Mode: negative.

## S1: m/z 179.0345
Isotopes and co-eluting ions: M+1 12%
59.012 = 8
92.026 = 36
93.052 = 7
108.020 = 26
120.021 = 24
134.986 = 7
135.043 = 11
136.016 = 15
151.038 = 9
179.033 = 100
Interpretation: Ion C9H7O4-, likely [M-H]- of C9H8O4; structure open. It comes off at 284 s. Collision energy 40.
Ranked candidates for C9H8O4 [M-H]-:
4-Hydroxyphenylpyruvate, O=C(O)C(=O)Cc1ccc(O)cc1 (39%)
3-hydroxy-4-methoxy-3H-2-benzofuran-1-one, COc1cccc2c1C(O)OC2=O (10%)
3-hydroxy-6-methoxy-3H-2-benzofuran-1-one, COc1ccc2c(c1)C(=O)OC2O (6%)
other (45%)
Assigned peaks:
179.033 C9H7O4- precursor
151.038 C8H7O3-
135.043 C8H7O2-
59.012 C2H3O2-

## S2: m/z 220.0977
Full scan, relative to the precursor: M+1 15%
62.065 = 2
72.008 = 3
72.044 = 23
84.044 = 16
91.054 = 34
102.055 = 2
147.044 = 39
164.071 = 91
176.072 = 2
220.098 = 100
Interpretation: Ion formula C12H14NO3-; adduct and structure open. It comes off at 285 s. Collision energy 40.
Assigned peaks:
220.098 C12H14NO3- precursor
164.071 C9H10NO2-
147.044 C9H7O2-
91.054 C7H7-
84.044 C4H6NO-
72.044 C3H6NO-

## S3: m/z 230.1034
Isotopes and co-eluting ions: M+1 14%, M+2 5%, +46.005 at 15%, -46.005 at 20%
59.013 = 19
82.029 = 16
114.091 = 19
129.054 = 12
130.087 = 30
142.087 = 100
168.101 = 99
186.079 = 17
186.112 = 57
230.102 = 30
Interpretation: Ion formula C10H16NO5-; adduct and structure open. Class: Carboxylic acids and derivatives. It comes off at 287 s. Collision energy 40.
Assigned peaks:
230.102 C10H16NO5- precursor
186.112 C9H16NO3-
168.101 C9H14NO2-
142.087 C7H12NO2-
130.087 C6H12NO2-
129.054 C6H9O3-
114.091 C6H12NO-
82.029 C4H4NO-
59.013 C2H3O2-

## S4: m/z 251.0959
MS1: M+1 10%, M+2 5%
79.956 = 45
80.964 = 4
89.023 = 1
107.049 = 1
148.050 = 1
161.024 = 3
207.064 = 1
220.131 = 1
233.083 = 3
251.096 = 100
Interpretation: Ion C10H19O5S-, likely [M-H]- of C10H20O5S; structure open. It comes off at 288 s. Collision energy 40.
Ranked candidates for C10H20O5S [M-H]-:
10-sulfodecanoic acid, O=C(O)CCCCCCCCCS(=O)(=O)O (in silico) (17%)
other (83%)
Assigned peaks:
251.096 C10H19O5S- precursor
233.083 C10H17O4S-
80.964 HO3S-

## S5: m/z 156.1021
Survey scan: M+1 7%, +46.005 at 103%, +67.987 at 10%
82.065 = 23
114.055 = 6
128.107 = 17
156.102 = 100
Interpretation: Ion formula C8H14NO2-; adduct and structure open. It comes off at 289 s. Collision energy 40.
Assigned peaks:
156.102 C8H14NO2- precursor
128.107 C7H14NO-
114.055 C5H8NO2-
82.065 C5H8N-

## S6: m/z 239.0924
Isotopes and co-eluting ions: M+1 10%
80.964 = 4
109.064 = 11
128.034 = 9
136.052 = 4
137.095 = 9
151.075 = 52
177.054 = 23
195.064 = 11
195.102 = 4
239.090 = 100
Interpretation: Ion C12H15O5-, likely [M-H]- of C12H16O5; structure open. It comes off at 289 s. Collision energy 40.
Assigned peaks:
239.090 C12H15O5- precursor
195.102 C11H15O3-
195.064 C10H11O4-
177.054 C10H9O3-
151.075 C9H11O2-
137.095 C9H13O-
109.064 C7H9O-

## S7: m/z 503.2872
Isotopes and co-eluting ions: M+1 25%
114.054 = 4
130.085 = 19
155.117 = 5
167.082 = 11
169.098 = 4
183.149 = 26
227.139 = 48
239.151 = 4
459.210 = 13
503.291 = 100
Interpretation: Unknown. It comes off at 289 s. Collision energy 40.

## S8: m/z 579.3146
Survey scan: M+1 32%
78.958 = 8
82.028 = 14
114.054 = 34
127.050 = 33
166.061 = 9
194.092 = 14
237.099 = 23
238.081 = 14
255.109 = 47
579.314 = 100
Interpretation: Unassigned. It comes off at 289 s. Collision energy 40.

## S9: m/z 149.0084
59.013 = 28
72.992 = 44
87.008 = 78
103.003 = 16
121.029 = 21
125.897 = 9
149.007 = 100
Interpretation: Ion formula C4H5O6-; adduct and structure open. It comes off at 293 s. Collision energy 40.
Assigned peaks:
149.007 C4H5O6- precursor
103.003 C3H3O4-
87.008 C3H3O3-
72.992 C2HO3-
59.013 C2H3O2-

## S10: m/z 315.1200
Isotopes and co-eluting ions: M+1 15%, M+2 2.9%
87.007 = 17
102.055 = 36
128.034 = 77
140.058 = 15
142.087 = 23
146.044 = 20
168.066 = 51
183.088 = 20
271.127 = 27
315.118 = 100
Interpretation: Ion formula C13H19N2O7-; adduct and structure open. It comes off at 293 s. Collision energy 40.
Assigned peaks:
315.118 C13H19N2O7- precursor
271.127 C12H19N2O5-
168.066 C8H10NO3-
146.044 C5H8NO4-
142.087 C7H12NO2-
128.034 C5H6NO3-
102.055 C4H8NO2-
87.007 C3H3O3-

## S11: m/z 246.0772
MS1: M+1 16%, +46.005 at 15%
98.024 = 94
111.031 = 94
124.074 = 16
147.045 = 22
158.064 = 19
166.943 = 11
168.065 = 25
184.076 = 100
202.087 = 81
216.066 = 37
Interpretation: Ion C13H12NO4-, likely [M-H]- of C13H13NO4; structure open. It comes off at 293 s. Collision energy 40.
Ranked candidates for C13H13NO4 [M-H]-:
2-(2,5-dihydroxypyrrol-1-yl)-3-phenylpropanoic acid, O=C(O)C(Cc1ccccc1)n1c(O)ccc1O (9%)
C=C1C(=O)NC(Cc2ccccc2)(C(=O)O)C1O (3%)
other (88%)
Assigned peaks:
216.066 C12H10NO3-
202.087 C12H12NO2-
184.076 C12H10NO-
147.045 C9H7O2-
98.024 C4H4NO2-

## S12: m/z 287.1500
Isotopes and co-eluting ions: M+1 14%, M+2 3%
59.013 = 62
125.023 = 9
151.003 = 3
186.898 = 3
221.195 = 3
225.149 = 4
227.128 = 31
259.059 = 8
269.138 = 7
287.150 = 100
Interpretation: Ion formula C14H23O6-; adduct and structure open. It comes off at 294 s. Collision energy 40.
Assigned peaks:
287.150 C14H23O6- precursor
269.138 C14H21O5-
227.128 C12H19O4-
225.149 C13H21O3-
125.023 C6H5O3-
59.013 C2H3O2-

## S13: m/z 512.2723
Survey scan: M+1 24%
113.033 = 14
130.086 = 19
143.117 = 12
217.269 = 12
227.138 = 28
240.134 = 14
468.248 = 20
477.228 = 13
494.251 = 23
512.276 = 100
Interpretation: Not annotated. It comes off at 296 s. Collision energy 40.

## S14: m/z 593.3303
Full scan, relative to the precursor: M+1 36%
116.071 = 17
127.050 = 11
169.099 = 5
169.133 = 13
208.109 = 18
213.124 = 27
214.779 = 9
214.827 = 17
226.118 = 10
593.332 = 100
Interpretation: Unassigned. It comes off at 296 s. Collision energy 40.

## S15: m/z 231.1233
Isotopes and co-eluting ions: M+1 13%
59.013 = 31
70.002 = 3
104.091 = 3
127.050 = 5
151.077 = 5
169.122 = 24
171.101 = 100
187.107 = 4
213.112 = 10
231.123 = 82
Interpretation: Ion formula C11H19O5-; adduct and structure open. Class: Hydroxy acids and derivatives. It comes off at 296 s. Collision energy 40.
Assigned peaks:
231.123 C11H19O5- precursor
213.112 C11H17O4-
171.101 C9H15O3-
169.122 C10H17O2-
151.077 C9H11O2-
59.013 C2H3O2-

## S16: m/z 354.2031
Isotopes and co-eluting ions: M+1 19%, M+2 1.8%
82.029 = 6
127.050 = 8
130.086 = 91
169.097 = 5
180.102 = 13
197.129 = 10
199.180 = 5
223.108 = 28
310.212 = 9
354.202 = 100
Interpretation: Ion formula C17H28N3O5-; adduct and structure open. It comes off at 297 s. Collision energy 40.
Assigned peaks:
354.202 C17H28N3O5- precursor
310.212 C16H28N3O3-
223.108 C11H15N2O3-
199.180 C11H23N2O-
197.129 C10H17N2O2-
180.102 C10H14NO2-
169.097 C8H13N2O2-
130.086 C6H12NO2-
127.050 C5H7N2O2-
82.029 C4H4NO-

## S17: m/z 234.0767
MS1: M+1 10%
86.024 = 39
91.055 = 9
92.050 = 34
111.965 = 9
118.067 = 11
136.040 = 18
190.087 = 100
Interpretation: Ion C12H12NO4-, likely [M-H]- of C12H13NO4; structure open. It comes off at 298 s. Collision energy 40.
Ranked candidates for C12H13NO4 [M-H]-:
2-(2-oxopropanoylamino)-3-phenylpropanoic acid, CC(=O)C(=O)NC(Cc1ccccc1)C(=O)O (29%)
2-[[(2S)-oxirane-2-carbonyl]amino]-3-phenylpropanoic acid, O=C(O)C(Cc1ccccc1)NC(=O)C1CO1 (5%)
2-(2-carboxyethylideneamino)-3-phenylpropanoic acid, O=C(O)CC=NC(Cc1ccccc1)C(=O)O (4%)
other (62%)
Assigned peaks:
190.087 C11H12NO2-
136.040 C7H6NO2-
92.050 C6H6N-
91.055 C7H7-
86.024 C3H4NO2-

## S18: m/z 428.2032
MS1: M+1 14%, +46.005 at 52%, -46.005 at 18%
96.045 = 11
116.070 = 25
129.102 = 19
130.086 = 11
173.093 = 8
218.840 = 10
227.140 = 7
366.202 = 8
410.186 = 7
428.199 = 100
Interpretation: No annotation. It comes off at 298 s. Collision energy 40.

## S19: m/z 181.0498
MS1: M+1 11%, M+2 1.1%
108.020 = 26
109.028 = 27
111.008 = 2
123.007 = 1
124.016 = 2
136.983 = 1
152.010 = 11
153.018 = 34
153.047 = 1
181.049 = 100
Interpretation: Ion formula C9H9O4-; adduct and structure open. It comes off at 300 s. Collision energy 40.
Assigned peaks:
181.049 C9H9O4- precursor
153.018 C7H5O4-
111.008 C5H3O3-
109.028 C6H5O2-

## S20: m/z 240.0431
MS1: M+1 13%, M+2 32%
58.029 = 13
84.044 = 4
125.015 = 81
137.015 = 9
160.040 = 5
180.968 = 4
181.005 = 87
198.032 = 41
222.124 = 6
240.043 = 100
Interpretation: Ion C11H11ClNO3-, likely [M-H]- of C11H12ClNO3; structure open. It comes off at 301 s. Collision energy 40.
Ranked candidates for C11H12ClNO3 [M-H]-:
N-acetyl-4-chlorophenylalanine, CC(=O)NC(Cc1ccc(Cl)cc1)C(=O)O (17%)
2-acetamido-3-(2-chlorophenyl)propanoic acid, CC(=O)NC(Cc1ccccc1Cl)C(=O)O (14%)
2-acetamido-3-(3-chlorophenyl)propanoic acid, CC(=O)NC(Cc1cccc(Cl)c1)C(=O)O (4%)
other (65%)
Assigned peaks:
240.043 C11H11ClNO3- precursor
198.032 C9H9ClNO2-
181.005 C9H6ClO2-
160.040 C9H6NO2-
137.015 C8H6Cl-
125.015 C7H6Cl-
84.044 C4H6NO-
58.029 C2H4NO-

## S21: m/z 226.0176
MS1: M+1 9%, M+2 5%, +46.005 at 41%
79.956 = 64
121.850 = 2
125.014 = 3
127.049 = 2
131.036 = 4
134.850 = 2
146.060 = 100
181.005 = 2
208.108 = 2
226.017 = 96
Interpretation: Ion C9H8NO4S-, likely [M-H]- of C9H9NO4S; structure open. It comes off at 301 s. Collision energy 40.
Ranked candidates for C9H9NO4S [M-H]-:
(3-methyl-1H-indol-5-yl) hydrogen sulfate, Cc1c[nH]c2ccc(OS(=O)(=O)O)cc12 (8%)
Cn1cc(OS(=O)(=O)O)c2ccccc21 (in silico) (3%)
other (89%)
Assigned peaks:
226.017 C9H8NO4S- precursor
146.060 C9H8NO-

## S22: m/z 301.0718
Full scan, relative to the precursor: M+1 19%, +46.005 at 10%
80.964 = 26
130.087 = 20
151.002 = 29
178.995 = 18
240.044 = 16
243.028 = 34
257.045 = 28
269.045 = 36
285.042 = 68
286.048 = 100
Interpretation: Ion C16H13O6-, likely [M-H]- of C16H14O6; structure open. It comes off at 302 s. Collision energy 40.
Assigned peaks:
269.045 C15H9O5-
257.045 C14H9O5-
243.028 C13H7O5-

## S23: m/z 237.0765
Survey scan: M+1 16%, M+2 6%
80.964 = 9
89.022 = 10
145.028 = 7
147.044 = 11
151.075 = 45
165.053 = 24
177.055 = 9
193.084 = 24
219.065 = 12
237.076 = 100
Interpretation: Ion formula C12H13O5-; adduct and structure open. It comes off at 304 s. Collision energy 40.
Assigned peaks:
237.076 C12H13O5- precursor
219.065 C12H11O4-
193.084 C11H13O3-
177.055 C10H9O3-
165.053 C9H9O3-
151.075 C9H11O2-
147.044 C9H7O2-
145.028 C9H5O2-
89.022 C3H5O3-

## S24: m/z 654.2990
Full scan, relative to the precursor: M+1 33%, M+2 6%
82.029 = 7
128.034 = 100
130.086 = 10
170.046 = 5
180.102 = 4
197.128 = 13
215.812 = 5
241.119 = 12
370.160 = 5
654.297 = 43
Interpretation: Not annotated. It comes off at 307 s. Collision energy 40.

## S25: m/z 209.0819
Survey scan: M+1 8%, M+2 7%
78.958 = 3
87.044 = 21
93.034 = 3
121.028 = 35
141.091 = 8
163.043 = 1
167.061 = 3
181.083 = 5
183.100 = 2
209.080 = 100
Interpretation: Ion formula C11H13O4-; adduct and structure open. It comes off at 308 s. Collision energy 40.
Assigned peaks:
209.080 C11H13O4- precursor
121.028 C7H5O2-
93.034 C6H5O-
87.044 C4H7O2-

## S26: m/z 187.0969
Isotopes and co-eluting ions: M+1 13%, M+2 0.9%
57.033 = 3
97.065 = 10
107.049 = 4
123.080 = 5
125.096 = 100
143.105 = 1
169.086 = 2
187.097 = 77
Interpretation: Neutral formula C9H16O4 ([M-H]-); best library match Azelaic acid, SMILES O=C(O)CCCCCCCC(=O)O. It comes off at 308 s. Collision energy 40.
Assigned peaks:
187.097 C9H15O4- precursor
169.086 C9H13O3-
143.105 C8H15O2-
125.096 C8H13O-
123.080 C8H11O-
97.065 C6H9O-
57.033 C3H5O-

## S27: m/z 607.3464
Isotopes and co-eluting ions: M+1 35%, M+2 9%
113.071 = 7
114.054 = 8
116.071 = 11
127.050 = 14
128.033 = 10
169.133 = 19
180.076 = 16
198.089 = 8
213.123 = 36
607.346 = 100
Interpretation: Unassigned. It comes off at 310 s. Collision energy 40.

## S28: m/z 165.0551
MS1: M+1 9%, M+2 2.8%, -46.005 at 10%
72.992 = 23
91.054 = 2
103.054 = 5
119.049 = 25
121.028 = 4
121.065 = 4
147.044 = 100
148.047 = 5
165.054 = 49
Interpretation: C9H10O3, seen as [M-H]-. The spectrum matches 3-phenyllactic acid, O=C(O)C(O)Cc1ccccc1 (MSI level 2). Ambiguous: Tropic acid (O=C(O)C(CO)c1ccccc1) fits too. It comes off at 311 s. Collision energy 40.
Assigned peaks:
165.054 C9H9O3- precursor
147.044 C9H7O2-
119.049 C8H7O-
103.054 C8H7-
91.054 C7H7-
72.992 C2HO3-

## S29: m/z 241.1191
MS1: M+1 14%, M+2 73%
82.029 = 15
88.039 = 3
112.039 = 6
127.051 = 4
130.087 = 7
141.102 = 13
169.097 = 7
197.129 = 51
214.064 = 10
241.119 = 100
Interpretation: Ion formula C11H17N2O4-; adduct and structure open. May be an in-source fragment. It comes off at 313 s. Collision energy 40.
Assigned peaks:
241.119 C11H17N2O4- precursor
197.129 C10H17N2O2-
169.097 C8H13N2O2-
141.102 C7H13N2O-
130.087 C6H12NO2-
127.051 C5H7N2O2-
112.039 C5H6NO2-
88.039 C3H6NO2-
82.029 C4H4NO-

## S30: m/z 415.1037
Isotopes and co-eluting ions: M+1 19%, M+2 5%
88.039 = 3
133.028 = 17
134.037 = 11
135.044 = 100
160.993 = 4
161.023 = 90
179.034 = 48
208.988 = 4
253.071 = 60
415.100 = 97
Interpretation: Ion formula C21H19O9-; adduct and structure open. It comes off at 313 s. Collision energy 40.
Assigned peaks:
415.100 C21H19O9- precursor
253.071 C12H13O6-
179.034 C9H7O4-
161.023 C9H5O3-
135.044 C8H7O2-
133.028 C8H5O2-

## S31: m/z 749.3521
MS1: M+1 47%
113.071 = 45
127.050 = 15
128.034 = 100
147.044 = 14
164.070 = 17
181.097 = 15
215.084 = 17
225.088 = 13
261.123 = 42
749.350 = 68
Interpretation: Ion C38H49N6O10-, likely [M-H]- of C38H50N6O10; structure open. Class: Carboxylic acids and derivatives. It comes off at 313 s. Collision energy 40.
Ranked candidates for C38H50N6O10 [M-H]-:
CC(C)C(NC(=O)C1CCCN1C(=O)C(N)Cc1ccc(O)cc1)C(=O)NC(CCC(=O)O)C(=O)N1CCCC1C(=O)NC(Cc1ccccc1)C(=O)O (44%)
CC(C)C(NC(=O)C(N)Cc1ccc(O)cc1)C(=O)N1CCCC1C(=O)NC(CCC(=O)O)C(=O)N1CCCC1C(=O)NC(Cc1ccccc1)C(=O)O (13%)
other (43%)
Assigned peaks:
749.350 C38H49N6O10- precursor
261.123 C14H17N2O3-
215.084 C17H11-
181.097 C9H13N2O2-
164.070 C9H10NO2-
147.044 C9H7O2-
128.034 C5H6NO3-
127.050 C5H7N2O2-
113.071 C5H9N2O-

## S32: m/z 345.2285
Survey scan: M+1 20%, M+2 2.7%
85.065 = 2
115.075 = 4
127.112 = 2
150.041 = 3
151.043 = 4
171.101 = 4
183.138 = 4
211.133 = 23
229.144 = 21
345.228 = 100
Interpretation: Ion formula C18H33O6-; adduct and structure open. Class: Fatty Acyls. It comes off at 313 s. Collision energy 40.
Assigned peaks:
345.228 C18H33O6- precursor
229.144 C12H21O4-
211.133 C12H19O3-
183.138 C11H19O2-
171.101 C9H15O3-
127.112 C8H15O-
115.075 C6H11O2-
85.065 C5H9O-

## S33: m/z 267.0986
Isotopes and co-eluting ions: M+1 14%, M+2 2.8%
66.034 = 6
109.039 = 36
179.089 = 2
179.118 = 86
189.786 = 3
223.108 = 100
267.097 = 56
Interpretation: Ion formula C12H15N2O5-; adduct and structure open. It comes off at 314 s. Collision energy 40.
Assigned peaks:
267.097 C12H15N2O5- precursor
223.108 C11H15N2O3-
179.118 C10H15N2O-
109.039 C5H5N2O-
66.034 C4H4N-

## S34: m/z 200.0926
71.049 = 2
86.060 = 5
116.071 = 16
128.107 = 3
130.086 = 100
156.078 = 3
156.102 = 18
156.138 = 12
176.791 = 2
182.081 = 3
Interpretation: Ion formula C9H14NO4-; adduct and structure open. It comes off at 315 s. Collision energy 40.
Assigned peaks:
156.102 C8H14NO2-
130.086 C6H12NO2-
116.071 C5H10NO2-
86.060 C4H8NO-

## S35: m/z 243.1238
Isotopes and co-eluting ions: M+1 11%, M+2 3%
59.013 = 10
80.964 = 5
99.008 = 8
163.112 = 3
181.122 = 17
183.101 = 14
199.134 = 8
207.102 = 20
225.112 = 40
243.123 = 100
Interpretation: Tentative: 4-Oxododecanedioic acid (C12H20O5, [M-H]-), C(CCCCCC(=O)O)CC(=O)CCC(=O)O, or a close isomer. Shorthand FA 12:2;O3. It comes off at 316 s. Collision energy 40.
Assigned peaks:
243.123 C12H19O5- precursor
225.112 C12H17O4-
207.102 C12H15O3-
183.101 C10H15O3-
181.122 C11H17O2-
163.112 C11H15O-
99.008 C4H3O3-
59.013 C2H3O2-

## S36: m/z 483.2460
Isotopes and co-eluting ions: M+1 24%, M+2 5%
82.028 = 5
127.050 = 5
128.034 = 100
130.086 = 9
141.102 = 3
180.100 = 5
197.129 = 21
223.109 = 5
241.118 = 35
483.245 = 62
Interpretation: Ion formula C22H35N4O8-; adduct and structure open. It comes off at 318 s. Collision energy 40.
Assigned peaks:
483.245 C22H35N4O8- precursor
241.118 C11H17N2O4-
197.129 C10H17N2O2-
130.086 C6H12NO2-
128.034 C5H6NO3-
127.050 C5H7N2O2-
82.028 C4H4NO-

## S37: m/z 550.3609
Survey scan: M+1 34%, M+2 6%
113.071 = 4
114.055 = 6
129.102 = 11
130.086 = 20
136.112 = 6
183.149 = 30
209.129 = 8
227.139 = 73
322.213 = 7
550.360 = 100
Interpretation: Ion C28H48N5O6-, likely [M-H]- of C28H49N5O6; structure open. It comes off at 318 s. Collision energy 40.
Ranked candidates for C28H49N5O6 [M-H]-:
CCC(C)C(N)C(=O)N1CCCC1C(=O)NC(C(=O)N1CCCC1C(=O)NC(C(=O)O)C(C)CC)C(C)CC (in silico) (12%)
CC(C)CC(N)C(=O)N1CCCC1C(=O)NC(CC(C)C)C(=O)N1CCCC1C(=O)NC(CC(C)C)C(=O)O (6%)
other (82%)
Assigned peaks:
550.360 C28H48N5O6- precursor
322.213 C17H28N3O3-
227.139 C11H19N2O3-
209.129 C11H17N2O2-
183.149 C10H19N2O-
136.112 C9H14N-
130.086 C6H12NO2-
129.102 C6H13N2O-
114.055 C5H8NO2-
113.071 C5H9N2O-

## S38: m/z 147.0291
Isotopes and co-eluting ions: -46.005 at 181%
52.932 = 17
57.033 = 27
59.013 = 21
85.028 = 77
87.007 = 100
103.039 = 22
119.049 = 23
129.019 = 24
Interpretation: C5H8O5, seen as [M-H]-. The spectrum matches Citramalic acid, CC(O)(CC(=O)O)C(=O)O (MSI level 2). It comes off at 318 s. Collision energy 40.
Assigned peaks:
129.019 C5H5O4-
103.039 C4H7O3-
87.007 C3H3O3-
85.028 C4H5O2-
59.013 C2H3O2- acetate or sugar cross-ring ion
57.033 C3H5O-
